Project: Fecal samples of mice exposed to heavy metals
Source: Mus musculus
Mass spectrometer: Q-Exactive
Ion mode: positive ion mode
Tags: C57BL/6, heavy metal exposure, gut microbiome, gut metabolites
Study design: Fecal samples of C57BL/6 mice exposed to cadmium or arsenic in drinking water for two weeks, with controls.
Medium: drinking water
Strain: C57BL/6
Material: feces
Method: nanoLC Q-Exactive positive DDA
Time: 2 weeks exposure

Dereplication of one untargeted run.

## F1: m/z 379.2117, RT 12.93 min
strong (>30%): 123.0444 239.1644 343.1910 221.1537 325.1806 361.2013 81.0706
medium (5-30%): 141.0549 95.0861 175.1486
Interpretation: C21H31O6+; most likely C21H30O6 as [M+H]+. No structure assigned.
Ranked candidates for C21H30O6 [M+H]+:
  8% Bicycloalternarene E, CC(=CCCC1(C)OC2=C(CC1O)C(=O)C(O)CC2)CCC=C(C)C(=O)O
  5% Bicycloalternarene F, CC(=CCCC1(C)OC2=C(CC1O)C(=O)CCC2O)CCC=C(C)C(=O)O
  87% something else
Peak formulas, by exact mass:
  81.0706 C6H9+
  95.0861 C7H11+
  123.0444 C7H7O2+
  141.0549 C7H9O3+
  175.1486 C13H19+
  221.1537 C14H21O2+ (C7H10O4 lost)
  239.1644 C14H23O3+ (C7H8O3 lost)
  325.1806 C21H25O3+ (3 H2O lost)
  343.1910 C21H27O4+ (2 H2O lost)
  361.2013 C21H29O5+ (H2O lost)

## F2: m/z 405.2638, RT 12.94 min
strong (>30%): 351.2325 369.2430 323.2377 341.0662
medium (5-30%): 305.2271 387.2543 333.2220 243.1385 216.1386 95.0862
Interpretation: Formula C24H36O5, ion [M+H]+. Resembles 3a-7,12-diketo-cholanic-acid (CC(CCC(=O)O)C1CCC2C3C(=O)CC4CC(O)CCC4(C)C3CC(=O)C12C) but not peak for peak; possibly an isomer. Class: Lipids and lipid-like molecules / Steroids and steroid derivatives.
Peak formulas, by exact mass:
  95.0862 C7H11+
  243.1385 C16H19O2+ (C8H18O3 lost)
  305.2271 C23H29+ (CH8O5 lost)
  323.2377 C23H31O+ (CH6O4 lost)
  333.2220 C24H29O+ (H8O4 lost)
  351.2325 C24H31O2+ (3 H2O lost)
  369.2430 C24H33O3+ (2 H2O lost)
  387.2543 C24H35O4+ (H2O lost)

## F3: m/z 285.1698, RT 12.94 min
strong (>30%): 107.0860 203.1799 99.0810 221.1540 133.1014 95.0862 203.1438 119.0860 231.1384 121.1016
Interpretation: The ion is C15H25O5+. Another ion of the same compound would help confirm this.
Peak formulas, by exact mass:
  95.0862 C7H11+ (C8H14O5 lost)
  99.0810 C6H11O+ (C9H14O4 lost)
  107.0860 C8H11+ (C7H14O5 lost)
  119.0860 C9H11+ (C6H14O5 lost)
  121.1016 C9H13+ (C6H12O5 lost)
  133.1014 C10H13+ (C5H12O5 lost)
  203.1438 C14H19O+ (CH6O4 lost)
  221.1540 C14H21O2+ (CH2O2 + H2O lost)
  231.1384 C15H19O2+ (3 H2O lost)

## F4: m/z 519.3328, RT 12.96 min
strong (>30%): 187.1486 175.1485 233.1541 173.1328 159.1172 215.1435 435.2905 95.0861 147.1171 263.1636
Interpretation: Tentative composition C30H47O7+.
Peak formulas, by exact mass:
  95.0861 C7H11+
  147.1171 C11H15+
  159.1172 C12H15+
  173.1328 C13H17+
  175.1485 C13H19+
  187.1486 C14H19+
  215.1435 C15H19O+
  233.1541 C15H21O2+
  435.2905 C29H39O3+ (CH8O4 lost)

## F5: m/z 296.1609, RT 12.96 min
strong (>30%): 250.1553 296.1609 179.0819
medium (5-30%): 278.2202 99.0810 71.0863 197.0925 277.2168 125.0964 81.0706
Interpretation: C14H22N3O4+; most likely C14H21N3O4 as [M+H]+. No structure assigned. Class: Carboxylic acids and derivatives.
Peak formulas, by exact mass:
  71.0863 C5H11+
  81.0706 C6H9+
  99.0810 C6H11O+ (C8H11N3O3 lost)
  125.0964 C8H13O+ (C6H9N3O3 lost)
  179.0819 C9H11N2O2+ (C5H11NO2 lost)
  197.0925 C9H13N2O3+ (C5H9NO lost)
  250.1553 C13H20N3O2+ (CH2O2 lost)
  296.1609 C14H22N3O4+ precursor

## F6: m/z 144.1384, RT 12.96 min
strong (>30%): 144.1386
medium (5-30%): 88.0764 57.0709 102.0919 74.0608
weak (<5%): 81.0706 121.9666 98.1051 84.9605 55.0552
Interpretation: C8H18NO+; most likely C8H17NO as [M+H]+. No structure assigned.
Ranked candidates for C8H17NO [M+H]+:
  38% Octanamide, CCCCCCCC(N)=O
  62% something else
Peak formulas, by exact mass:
  55.0552 C4H7+ (C4H11NO lost)
  57.0709 C4H9+ (C4H9NO lost)
  74.0608 C3H8NO+ (C5H10 lost)
  81.0706 C6H9+ (C2H9NO lost)
  88.0764 C4H10NO+ (C4H8 lost)
  102.0919 C5H12NO+ (C3H6 lost)
  144.1386 C8H18NO+ precursor

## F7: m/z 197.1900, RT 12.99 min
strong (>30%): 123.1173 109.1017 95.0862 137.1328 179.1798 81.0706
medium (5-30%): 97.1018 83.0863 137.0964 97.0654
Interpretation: C13H25O+; most likely C13H24O as [M+H]+. No structure assigned.
Ranked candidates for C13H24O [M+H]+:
  10% 4-(2,6,6-Trimethyl-1-cyclohexenyl)-2-butanol, CC1=C(CCC(C)O)C(C)(C)CCC1
  6% 2,6-dimethyl-2-(4-methylpent-4-enyl)oxane, C=C(C)CCCC1(C)CCCC(C)O1
  84% something else
Peak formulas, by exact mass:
  81.0706 C6H9+ (C7H16O lost)
  83.0863 C6H11+ (C7H14O lost)
  95.0862 C7H11+ (C6H14O lost)
  97.0654 C6H9O+ (C7H16 lost)
  97.1018 C7H13+ (C6H12O lost)
  109.1017 C8H13+ (C5H12O lost)
  123.1173 C9H15+ (C4H10O lost)
  137.1328 C10H17+ (C3H8O lost)
  179.1798 C13H23+ (H2O lost)

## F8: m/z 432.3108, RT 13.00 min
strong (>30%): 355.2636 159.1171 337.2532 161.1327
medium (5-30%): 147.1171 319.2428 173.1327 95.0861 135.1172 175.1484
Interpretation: The ion is C26H42NO4+. Class: Steroids and steroid derivatives.
Peak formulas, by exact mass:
  95.0861 C7H11+
  135.1172 C10H15+
  147.1171 C11H15+
  159.1171 C12H15+
  161.1327 C12H17+
  173.1327 C13H17+
  175.1484 C13H19+
  319.2428 C24H31+ (C2H11NO4 lost)
  337.2532 C24H33O+ (C2H9NO3 lost)
  355.2636 C24H35O2+ (C2H7NO2 lost)
